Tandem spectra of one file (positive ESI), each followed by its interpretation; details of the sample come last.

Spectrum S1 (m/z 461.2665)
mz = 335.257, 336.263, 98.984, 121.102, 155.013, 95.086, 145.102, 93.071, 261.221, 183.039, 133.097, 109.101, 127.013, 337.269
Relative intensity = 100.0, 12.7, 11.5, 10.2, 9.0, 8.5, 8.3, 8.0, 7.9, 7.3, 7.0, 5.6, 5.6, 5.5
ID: C23H42O7P+; most likely C23H41O7P as [M+H]+. No structure assigned. Class: Glycerophospholipids. RT = 7.1 min.
Assigned peaks: 335.257 = C21H35O3+ (C2H7O4P lost); 261.221 = C18H29O+; 145.102 = C11H13+; 109.101 = C8H13+; 98.984 = H4O4P+; 95.086 = C7H11+; 93.071 = C7H9+
Chance of each structure for C23H41O7P [M+H]+: CCC=CCC=CCC=CCCCCCCCC(=O)OCC(O)COP(=O)(O)OCC (0.44); CCC=CCC=CCC=CCCCCCCCC(=O)OC(CO)COP(=O)(O)OCC (in silico) (0.04); other (0.52)

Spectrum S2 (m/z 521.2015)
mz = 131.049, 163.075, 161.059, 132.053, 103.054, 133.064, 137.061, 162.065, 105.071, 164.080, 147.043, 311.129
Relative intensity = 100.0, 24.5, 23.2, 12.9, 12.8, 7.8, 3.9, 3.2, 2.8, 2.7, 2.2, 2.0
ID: The ion is C26H33O11+. RT = 3.3 min.
Assigned peaks: 163.075 = C10H11O2+; 161.059 = C10H9O2+; 133.064 = C9H9O+; 131.049 = C9H7O+; 103.054 = C8H7+

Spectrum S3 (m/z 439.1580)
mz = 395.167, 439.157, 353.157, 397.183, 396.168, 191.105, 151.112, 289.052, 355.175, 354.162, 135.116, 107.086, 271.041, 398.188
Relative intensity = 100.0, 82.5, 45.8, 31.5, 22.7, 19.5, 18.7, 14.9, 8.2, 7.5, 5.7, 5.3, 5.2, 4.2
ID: C19H28NaO10+; most likely C19H28O10 as [M+Na]+. No structure assigned. RT = 4.0 min.
Assigned peaks: 439.157 = precursor; 395.167 = C18H28NaO8+ (CO2 lost); 355.175 = C18H27O7+ (CHNaO3 lost); 353.157 = C16H26NaO7+ (C3H2O3 lost); 191.105 = C10H16NaO2+; 151.112 = C10H15O+; 135.116 = C10H15+; 107.086 = C8H11+

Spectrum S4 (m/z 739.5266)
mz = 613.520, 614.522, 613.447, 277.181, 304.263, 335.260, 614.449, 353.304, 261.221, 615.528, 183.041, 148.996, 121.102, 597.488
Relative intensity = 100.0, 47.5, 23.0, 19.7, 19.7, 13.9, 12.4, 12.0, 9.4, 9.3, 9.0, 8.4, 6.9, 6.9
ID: C42H76O8P+; most likely C42H75O8P as [M+H]+. No structure assigned. Class: Glycerophospholipids. RT = 10.6 min.
Assigned peaks: 613.520 = C40H69O4+ (C2H7O4P lost); 597.488 = C39H65O4+ (C3H11O4P lost); 353.304 = C22H41O3+; 277.181 = C17H25O3+; 261.221 = C18H29O+; 183.041 = C5H12O5P+; 121.102 = C9H13+
Chance of each structure for C42H75O8P [M+H]+: CCC=CCC=CCC=CCCCCCCCC(=O)OC(COC(=O)CCCCCCCC=CCCCCCCCCC)COP(=O)(O)OCC (0.43); CCC=CCC=CCC=CCCCCCCCC(=O)OCC(COP(=O)(O)OCC)OC(=O)CCCCCCCC=CCCCCCCCCC (in silico) (0.06); other (0.51)

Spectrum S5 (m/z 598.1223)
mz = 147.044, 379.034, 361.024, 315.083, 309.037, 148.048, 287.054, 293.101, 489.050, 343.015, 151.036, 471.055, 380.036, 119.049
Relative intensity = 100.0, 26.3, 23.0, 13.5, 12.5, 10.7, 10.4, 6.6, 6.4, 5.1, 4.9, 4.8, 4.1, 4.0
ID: Not annotated. RT = 5.3 min

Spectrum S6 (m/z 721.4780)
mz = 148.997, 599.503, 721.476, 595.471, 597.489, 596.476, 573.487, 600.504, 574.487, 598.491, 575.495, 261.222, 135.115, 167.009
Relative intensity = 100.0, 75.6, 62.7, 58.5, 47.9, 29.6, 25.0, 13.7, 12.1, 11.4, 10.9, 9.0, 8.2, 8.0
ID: C39H71NaO8P+; most likely C39H71O8P as [M+Na]+. No structure assigned. Class: Glycerophospholipids. RT = 10.5 min.
Assigned peaks: 721.476 = precursor; 261.222 = C18H29O+; 167.009 = C2H9NaO5P+; 148.997 = C2H7NaO4P+
Chance of each structure for C39H71O8P [M+Na]+: CCC=CCC=CCC=CCCCCCCCC(=O)OC(COC(=O)CCCCCCCCCCCCCCC)COP(=O)(O)OCC (0.30); CCC=CCC=CCC=CCCCCCCCC(=O)OCC(COP(=O)(O)OCC)OC(=O)CCCCCCCCCCCCCCC (in silico) (0.06); CCCCC=CCCCCCCCC(=O)OCC(COP(=O)(O)OCC)OC(=O)CCCCCCCCCC=CCC=CCCCCC (0.05); other (0.59)

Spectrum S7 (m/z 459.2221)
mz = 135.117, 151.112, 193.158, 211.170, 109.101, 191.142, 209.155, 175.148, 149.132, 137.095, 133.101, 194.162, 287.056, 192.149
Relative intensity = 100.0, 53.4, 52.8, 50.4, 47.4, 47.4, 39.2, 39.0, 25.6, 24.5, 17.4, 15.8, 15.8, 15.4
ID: C22H35O10+; most likely C22H34O10 as [M+H]+. No structure assigned. RT = 4.3 min.
Assigned peaks: 211.170 = C13H23O2+; 209.155 = C13H21O2+; 191.142 = C13H19O+; 175.148 = C13H19+; 151.112 = C10H15O+; 149.132 = C11H17+; 137.095 = C9H13O+; 135.117 = C10H15+; 133.101 = C10H13+; 109.101 = C8H13+
Chance of each structure for C22H34O10 [M+H]+: CC1=CC(=O)CC(C)(C)C1CCC(C)OC1OC(COC(=O)CC(=O)O)C(O)C(O)C1O (0.11); other (0.89)

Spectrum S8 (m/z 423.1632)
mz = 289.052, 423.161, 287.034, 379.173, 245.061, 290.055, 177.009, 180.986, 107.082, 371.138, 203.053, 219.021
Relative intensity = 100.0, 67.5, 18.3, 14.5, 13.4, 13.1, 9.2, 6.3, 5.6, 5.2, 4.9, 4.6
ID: C19H28NaO9+; most likely C19H28O9 as [M+Na]+. No structure assigned. Class: Prenol lipids. RT = 4.8 min.
Assigned peaks: 423.161 = precursor; 379.173 = C18H28NaO7+ (CO2 lost); 289.052 = C9H14NaO9+ (C10H14 lost); 203.053 = C6H12NaO6+

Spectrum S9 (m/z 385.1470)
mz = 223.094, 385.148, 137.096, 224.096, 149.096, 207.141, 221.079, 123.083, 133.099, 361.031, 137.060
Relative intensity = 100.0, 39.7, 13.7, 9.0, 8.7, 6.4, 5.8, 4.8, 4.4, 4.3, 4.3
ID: C16H26NaO9+; most likely C16H26O9 as [M+Na]+. No structure assigned. RT = 3.8 min.
Assigned peaks: 385.148 = precursor; 223.094 = C10H16NaO4+ (C6H10O5 lost); 221.079 = C10H14NaO4+ (C6H12O5 lost); 149.096 = C10H13O+; 137.096 = C9H13O+; 137.060 = C8H9O2+

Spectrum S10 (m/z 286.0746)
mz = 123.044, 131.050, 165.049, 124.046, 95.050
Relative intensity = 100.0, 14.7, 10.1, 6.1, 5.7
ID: The ion is C12H16NO5S+. RT = 0.5 min.
Assigned peaks: 131.050 = C9H7O+ (C3H9NO4S lost); 123.044 = C7H7O2+ (C5H9NO3S lost); 95.050 = C6H7O+ (C6H9NO4S lost)

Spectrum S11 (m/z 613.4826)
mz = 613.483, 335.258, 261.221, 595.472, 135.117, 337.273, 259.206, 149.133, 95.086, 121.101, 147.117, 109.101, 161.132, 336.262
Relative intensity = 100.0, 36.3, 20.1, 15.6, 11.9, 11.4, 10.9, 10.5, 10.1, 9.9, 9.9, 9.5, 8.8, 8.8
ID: The ion is C39H65O5+. Class: Glycerolipids. RT = 10.2 min.
Assigned peaks: 613.483 = precursor; 595.472 = C39H63O4+ (H2O lost); 337.273 = C21H37O3+; 335.258 = C21H35O3+; 261.221 = C18H29O+; 259.206 = C18H27O+; 161.132 = C12H17+; 149.133 = C11H17+; 147.117 = C11H15+; 135.117 = C10H15+; 121.101 = C9H13+; 109.101 = C8H13+; 95.086 = C7H11+

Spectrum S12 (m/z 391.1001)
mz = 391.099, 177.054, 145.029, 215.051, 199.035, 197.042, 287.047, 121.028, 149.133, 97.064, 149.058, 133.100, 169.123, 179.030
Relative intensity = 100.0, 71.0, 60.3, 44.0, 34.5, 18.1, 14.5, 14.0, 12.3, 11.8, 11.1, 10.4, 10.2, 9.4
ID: The ion is C17H20NaO9+. This ion alone may not settle the call. RT = 3.4 min.
Assigned peaks: 391.099 = precursor; 197.042 = C7H10NaO5+ (C10H10O4 lost); 177.054 = C10H9O3+; 169.123 = C10H17O2+; 149.133 = C11H17+; 149.058 = C7H10NaO2+; 145.029 = C9H5O2+; 121.028 = C7H5O2+; 97.064 = C6H9O+

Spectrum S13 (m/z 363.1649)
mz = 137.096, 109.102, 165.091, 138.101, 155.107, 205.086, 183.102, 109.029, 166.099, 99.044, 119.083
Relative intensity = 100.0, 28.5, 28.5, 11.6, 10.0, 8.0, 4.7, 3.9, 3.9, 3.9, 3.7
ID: The ion is C16H27O9+. RT = 3.4 min.
Assigned peaks: 183.102 = C10H15O3+ (C6H12O6 lost); 165.091 = C10H13O2+ (C6H14O7 lost); 155.107 = C9H15O2+; 137.096 = C9H13O+; 109.102 = C8H13+

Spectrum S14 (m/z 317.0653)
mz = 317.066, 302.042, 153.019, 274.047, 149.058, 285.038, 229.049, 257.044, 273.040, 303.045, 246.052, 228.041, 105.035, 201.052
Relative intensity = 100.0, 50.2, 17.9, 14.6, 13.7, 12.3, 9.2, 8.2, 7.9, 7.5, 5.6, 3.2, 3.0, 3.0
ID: The ion is C16H13O7+. Class: Flavonoids. RT = 4.1 min.
Assigned peaks: 317.066 = precursor; 302.042 = C15H10O7+•; 274.047 = C14H10O6+•; 273.040 = C14H9O6+ (C2H4O lost); 257.044 = C14H9O5+ (C2H4O2 lost); 246.052 = C13H10O5+•; 229.049 = C13H9O4+ (C3H4O3 lost); 153.019 = C7H5O4+ (C9H8O3 lost)

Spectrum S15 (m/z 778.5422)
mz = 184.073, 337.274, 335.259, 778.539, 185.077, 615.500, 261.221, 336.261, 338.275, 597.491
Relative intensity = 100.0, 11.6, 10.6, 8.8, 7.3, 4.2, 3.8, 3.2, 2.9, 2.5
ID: Unknown. RT = 10.0 min

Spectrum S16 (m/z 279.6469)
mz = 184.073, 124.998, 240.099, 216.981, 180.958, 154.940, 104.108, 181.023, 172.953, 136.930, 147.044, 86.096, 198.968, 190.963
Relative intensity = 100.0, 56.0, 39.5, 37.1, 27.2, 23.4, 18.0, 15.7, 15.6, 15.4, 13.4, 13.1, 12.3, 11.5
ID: Not annotated. RT = 6.7 min

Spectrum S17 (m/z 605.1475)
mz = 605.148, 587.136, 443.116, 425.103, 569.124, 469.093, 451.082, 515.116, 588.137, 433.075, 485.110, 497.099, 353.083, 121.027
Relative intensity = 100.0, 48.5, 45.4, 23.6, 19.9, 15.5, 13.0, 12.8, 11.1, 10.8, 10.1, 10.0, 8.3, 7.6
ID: C26H30NaO15+; most likely C26H30O15 as [M+Na]+. No structure assigned. RT = 3.2 min.
Assigned peaks: 605.148 = precursor; 587.136 = C26H28NaO14+ (H2O lost); 515.116 = C23H24NaO12+ (C3H6O3 lost); 443.116 = C17H24NaO12+ (C9H6O3 lost); 433.075 = C18H18NaO11+ (C8H12O4 lost); 353.083 = C14H18NaO9+; 121.027 = C7H5O2+
Chance of each structure for C26H30O15 [M+Na]+: O=C(CC(=O)c1c(O)c(C2OCC(O)C(O)C2O)c(O)c(C2OC(CO)C(O)C(O)C2O)c1O)c1ccc(O)cc1 (0.37); other (0.63)

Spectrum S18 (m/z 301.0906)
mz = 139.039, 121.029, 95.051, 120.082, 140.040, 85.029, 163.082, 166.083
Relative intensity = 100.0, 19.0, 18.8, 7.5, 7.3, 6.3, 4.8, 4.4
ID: C13H17O8+; most likely C13H16O8 as [M+H]+. No structure assigned. Class: Organooxygen compounds. RT = 0.5 min.
Assigned peaks: 139.039 = C7H7O3+ (C6H10O5 lost); 121.029 = C7H5O2+ (C6H12O6 lost); 85.029 = C4H5O2+
Chance of each structure for C13H16O8 [M+H]+: Benzoic acid + 1O, O-Hex, O=C(O)c1ccc(OC2OC(CO)C(O)C(O)C2O)cc1 (0.10); 1-(4-Hydroxybenzoyl)glucose, O=C(OC1OC(CO)C(O)C(O)C1O)c1ccc(O)cc1 (0.09); other (0.81)

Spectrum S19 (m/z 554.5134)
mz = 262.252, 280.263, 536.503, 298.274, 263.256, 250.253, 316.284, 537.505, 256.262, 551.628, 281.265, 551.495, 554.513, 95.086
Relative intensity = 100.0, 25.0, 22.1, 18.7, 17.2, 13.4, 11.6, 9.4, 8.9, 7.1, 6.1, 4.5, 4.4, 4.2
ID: The ion is C34H68NO4+. RT = 10.7 min.
Assigned peaks: 554.513 = precursor; 536.503 = C34H66NO3+ (H2O lost); 316.284 = C18H38NO3+; 298.274 = C18H36NO2+; 280.263 = C18H34NO+; 262.252 = C18H32N+; 250.253 = C17H32N+; 95.086 = C7H11+

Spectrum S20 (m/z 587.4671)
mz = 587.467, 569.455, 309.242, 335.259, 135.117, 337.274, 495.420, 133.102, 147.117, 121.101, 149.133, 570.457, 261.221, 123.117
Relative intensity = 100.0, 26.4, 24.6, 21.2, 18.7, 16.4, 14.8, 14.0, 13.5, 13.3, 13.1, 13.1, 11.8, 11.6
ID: The ion is C37H63O5+. Class: Glycerolipids. RT = 10.1 min.
Assigned peaks: 587.467 = precursor; 569.455 = C37H61O4+ (H2O lost); 495.420 = C34H55O2+ (C3H8O3 lost); 337.274 = C21H37O3+; 335.259 = C21H35O3+; 309.242 = C19H33O3+; 261.221 = C18H29O+; 149.133 = C11H17+; 147.117 = C11H15+; 135.117 = C10H15+; 133.102 = C10H13+; 123.117 = C9H15+; 121.101 = C9H13+

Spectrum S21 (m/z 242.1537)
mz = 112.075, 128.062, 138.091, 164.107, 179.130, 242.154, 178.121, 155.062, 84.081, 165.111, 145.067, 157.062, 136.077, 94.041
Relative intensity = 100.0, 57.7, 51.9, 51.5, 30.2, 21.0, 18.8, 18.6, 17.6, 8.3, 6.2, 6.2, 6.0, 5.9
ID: The ion is C16H20NO+. Class: Piperidines. RT = 6.1 min.
Assigned peaks: 242.154 = precursor; 179.130 = C11H17NO+•; 164.107 = C10H14NO+ (C6H6 lost); 138.091 = C8H12NO+ (C8H8 lost); 128.062 = C10H8+•; 112.075 = C6H10NO+ (C10H10 lost); 84.081 = C5H10N+ (C11H10O lost)

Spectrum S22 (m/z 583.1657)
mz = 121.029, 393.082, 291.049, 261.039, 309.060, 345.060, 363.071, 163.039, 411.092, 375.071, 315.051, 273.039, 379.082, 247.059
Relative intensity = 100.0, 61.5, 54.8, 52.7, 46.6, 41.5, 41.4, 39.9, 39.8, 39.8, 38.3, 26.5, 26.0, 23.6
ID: C26H31O15+; most likely C26H30O15 as [M+H]+. No structure assigned. RT = 3.2 min.
Assigned peaks: 411.092 = C18H19O11+ (C8H12O4 lost); 393.082 = C18H17O10+ (C8H14O5 lost); 375.071 = C18H15O9+; 363.071 = C17H15O9+; 345.060 = C17H13O8+; 315.051 = C16H11O7+; 309.060 = C14H13O8+; 273.039 = C14H9O6+; 261.039 = C13H9O6+; 163.039 = C9H7O3+; 121.029 = C7H5O2+
Chance of each structure for C26H30O15 [M+H]+: O=C(CC(=O)c1c(O)c(C2OCC(O)C(O)C2O)c(O)c(C2OC(CO)C(O)C(O)C2O)c1O)c1ccc(O)cc1 (0.12); other (0.88)

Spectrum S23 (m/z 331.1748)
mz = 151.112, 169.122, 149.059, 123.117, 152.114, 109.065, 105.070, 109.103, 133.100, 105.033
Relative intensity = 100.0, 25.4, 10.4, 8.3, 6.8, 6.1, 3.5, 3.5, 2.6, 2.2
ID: C16H27O7+; most likely C16H26O7 as [M+H]+. No structure assigned. RT = 3.6 min.
Assigned peaks: 169.122 = C10H17O2+ (C6H10O5 lost); 151.112 = C10H15O+ (C6H12O6 lost); 149.059 = C9H9O2+ (C7H18O5 lost); 123.117 = C9H15+; 109.065 = C7H9O+
Chance of each structure for C16H26O7 [M+H]+: Schizonepetoside D, C=C(COC1OC(CO)C(O)C(O)C1O)C1CCC(C)CC1=O (0.10); Picrocrocin, CC1=C(C=O)C(C)(C)CC(OC2OC(CO)C(O)C(O)C2O)C1 (0.05); other (0.85)

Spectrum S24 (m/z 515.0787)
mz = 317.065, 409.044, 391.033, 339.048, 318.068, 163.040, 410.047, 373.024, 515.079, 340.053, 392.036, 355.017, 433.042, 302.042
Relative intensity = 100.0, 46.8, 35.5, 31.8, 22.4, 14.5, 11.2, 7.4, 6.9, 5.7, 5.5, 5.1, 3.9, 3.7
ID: C22H20NaO13+; most likely C22H20O13 as [M+Na]+. No structure assigned. RT = 4.1 min.
Assigned peaks: 515.079 = precursor; 339.048 = C16H12NaO7+ (C6H8O6 lost); 317.065 = C16H13O7+ (C6H7NaO6 lost); 163.040 = C9H7O3+

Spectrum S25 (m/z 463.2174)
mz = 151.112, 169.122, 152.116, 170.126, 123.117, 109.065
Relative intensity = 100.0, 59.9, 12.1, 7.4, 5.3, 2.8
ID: The ion is C21H35O11+. RT = 3.6 min.
Assigned peaks: 169.122 = C10H17O2+; 151.112 = C10H15O+; 123.117 = C9H15+

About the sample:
Source given for the study: food metagenome
Mass spectrometer: maXis
Study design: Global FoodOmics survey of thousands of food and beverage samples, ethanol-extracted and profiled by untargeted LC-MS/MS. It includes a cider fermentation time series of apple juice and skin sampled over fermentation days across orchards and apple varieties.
Extract: ethanol-water
Material: food
Method: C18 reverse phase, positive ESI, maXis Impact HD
Project: GFOP - Food - Plate1-26;28
